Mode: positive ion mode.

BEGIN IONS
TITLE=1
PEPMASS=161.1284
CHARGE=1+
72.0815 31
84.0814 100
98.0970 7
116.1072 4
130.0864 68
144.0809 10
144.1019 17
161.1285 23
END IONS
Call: Formula C7H16N2O2, ion [M+H]+. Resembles N-Methyllysine (CNCCCCC(N)C(=O)O) but not peak for peak; possibly an isomer. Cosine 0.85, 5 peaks. Eluted at 911 s. Energy setting: 35.

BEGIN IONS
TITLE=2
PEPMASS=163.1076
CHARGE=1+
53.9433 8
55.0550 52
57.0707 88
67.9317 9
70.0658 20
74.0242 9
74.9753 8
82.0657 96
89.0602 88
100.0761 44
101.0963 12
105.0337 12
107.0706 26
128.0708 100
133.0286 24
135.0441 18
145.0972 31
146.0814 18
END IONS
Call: Main product ions: 128.0708 C6H10NO2+, 82.0657 C5H8N+, 57.0707 C4H9+. C6H15N2O3+; most likely C6H14N2O3 as [M+H]+. No structure assigned. Likely class: Carboxylic acids and derivatives. Eluted at 920 s. Energy setting: 35.
Ranked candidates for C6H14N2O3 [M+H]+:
  5-hydroxylysine, NCC(O)CCC(N)C(=O)O, p=0.44
  2,6-diamino-6-hydroxyhexanoic acid, NC(O)CCCC(N)C(=O)O, p=0.13
  4-hydroxylysine, NCCC(O)CC(N)C(=O)O, p=0.05
  not listed, p=0.38

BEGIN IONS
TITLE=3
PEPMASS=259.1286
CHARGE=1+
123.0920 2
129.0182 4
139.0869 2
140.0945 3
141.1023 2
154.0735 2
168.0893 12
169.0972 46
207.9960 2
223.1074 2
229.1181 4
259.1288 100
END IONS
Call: Fragments: 229.1181 C10H17N2O4+, 169.0972 C8H13N2O2+, 129.0182 C5H5O4+. Ion formula C11H19N2O5+; adduct and structure open. Eluted at 921 s. Energy setting: 35.

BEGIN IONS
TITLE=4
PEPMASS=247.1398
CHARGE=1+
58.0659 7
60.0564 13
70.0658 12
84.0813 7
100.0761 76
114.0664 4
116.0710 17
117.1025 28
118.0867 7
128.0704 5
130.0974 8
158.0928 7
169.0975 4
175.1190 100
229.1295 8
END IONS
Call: Peaks explained: 175.1190 C6H15N4O2+, 117.1025 C5H13N2O+, 100.0761 C5H10NO+. C9H19N4O4+; most likely C9H18N4O4 as [M+H]+. No structure assigned. Likely class: Carboxylic acids and derivatives. Eluted at 924 s. Energy setting: 35.

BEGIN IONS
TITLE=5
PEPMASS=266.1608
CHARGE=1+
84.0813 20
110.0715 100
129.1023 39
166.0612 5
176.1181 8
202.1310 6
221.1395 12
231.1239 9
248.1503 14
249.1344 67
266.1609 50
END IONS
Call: C12H20N5O2+; most likely C12H19N5O2 as [M+H]+. No structure assigned. Eluted at 925 s. Energy setting: 35.
Ranked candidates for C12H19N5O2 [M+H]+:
  NCCCCC1NC(=O)C(Cc2cnc[nH]2)NC1=O (in silico), p=0.15
  not listed, p=0.85

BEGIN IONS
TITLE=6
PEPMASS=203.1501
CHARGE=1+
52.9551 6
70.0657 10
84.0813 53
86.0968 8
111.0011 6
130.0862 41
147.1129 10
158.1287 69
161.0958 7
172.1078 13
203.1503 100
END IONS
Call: Main product ions: 158.1287 C7H16N3O+, 130.0862 C6H12NO2+, 84.0813 C5H10N+. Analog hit: Homoarginine | NC(N)=NCCCCC(N)C(=O)O | [M+H]+ | delta +14.0157 | +CH2. Ion C8H19N4O2+, neutral C8H18N4O2. The scaffold is a hypothesis. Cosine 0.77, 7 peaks. Eluted at 926 s. Energy setting: 35.

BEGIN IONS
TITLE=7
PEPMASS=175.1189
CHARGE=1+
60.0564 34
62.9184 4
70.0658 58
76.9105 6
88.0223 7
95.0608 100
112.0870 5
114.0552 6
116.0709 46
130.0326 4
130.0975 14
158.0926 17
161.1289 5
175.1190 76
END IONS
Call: Ion formula C6H15N4O2+; adduct and structure open. Eluted at 932 s. Energy setting: 35.

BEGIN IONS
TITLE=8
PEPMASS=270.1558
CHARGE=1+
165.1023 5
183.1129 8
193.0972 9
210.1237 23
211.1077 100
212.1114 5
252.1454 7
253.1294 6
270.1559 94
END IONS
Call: Fragment formulas: 211.1077 C10H15N2O3+, 210.1237 C10H16N3O2+, 193.0972 C10H13N2O2+. C11H20N5O3+; most likely C11H19N5O3 as [M+H]+. No structure assigned. Eluted at 938 s. Energy setting: 35.

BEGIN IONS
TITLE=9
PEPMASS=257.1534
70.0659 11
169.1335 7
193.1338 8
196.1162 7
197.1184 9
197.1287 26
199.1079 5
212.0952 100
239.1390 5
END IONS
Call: Unknown. Eluted at 939 s. Energy setting: 35.

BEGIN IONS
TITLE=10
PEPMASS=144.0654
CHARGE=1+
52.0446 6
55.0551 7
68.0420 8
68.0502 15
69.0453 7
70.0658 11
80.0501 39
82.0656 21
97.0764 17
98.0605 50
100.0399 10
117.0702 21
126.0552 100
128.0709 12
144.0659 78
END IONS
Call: Assigned ions: 126.0552 C6H8NO2+, 98.0605 C5H8NO+, 82.0656 C5H8N+, 80.0501 C5H6N+, 70.0658 C4H8N+, 68.0502 C4H6N+. C6H10NO3+; most likely C6H9NO3 as [M+H]+. No structure assigned. Eluted at 953 s. Energy setting: 35.

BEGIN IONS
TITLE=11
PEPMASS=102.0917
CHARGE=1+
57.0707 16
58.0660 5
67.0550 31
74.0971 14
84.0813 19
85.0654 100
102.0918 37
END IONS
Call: Ion formula C5H12NO+; adduct and structure open. Eluted at 955 s. Energy setting: 35.

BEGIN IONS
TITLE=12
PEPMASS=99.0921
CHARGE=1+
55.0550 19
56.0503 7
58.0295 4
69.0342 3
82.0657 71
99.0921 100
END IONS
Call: Ion formula C5H11N2+; adduct and structure open. Likely class: Organonitrogen compounds. Eluted at 957 s. Energy setting: 35.
Ranked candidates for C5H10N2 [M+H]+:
  5-aminopentanenitrile, N#CCCCCN, p=0.44
  not listed, p=0.56

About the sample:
Species: Bacteroides thetaiotaomicron
MS platform: Thermo Q-Exactive HF
Preparation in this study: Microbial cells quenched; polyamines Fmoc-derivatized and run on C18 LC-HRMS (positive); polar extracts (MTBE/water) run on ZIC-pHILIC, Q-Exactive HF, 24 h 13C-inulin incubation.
Sample: strain: ATCC 29148; method: HILIC-HRMS; treatment: 13C-labelled inulin tracer; material: microbial cells; time: 24 h
Dataset: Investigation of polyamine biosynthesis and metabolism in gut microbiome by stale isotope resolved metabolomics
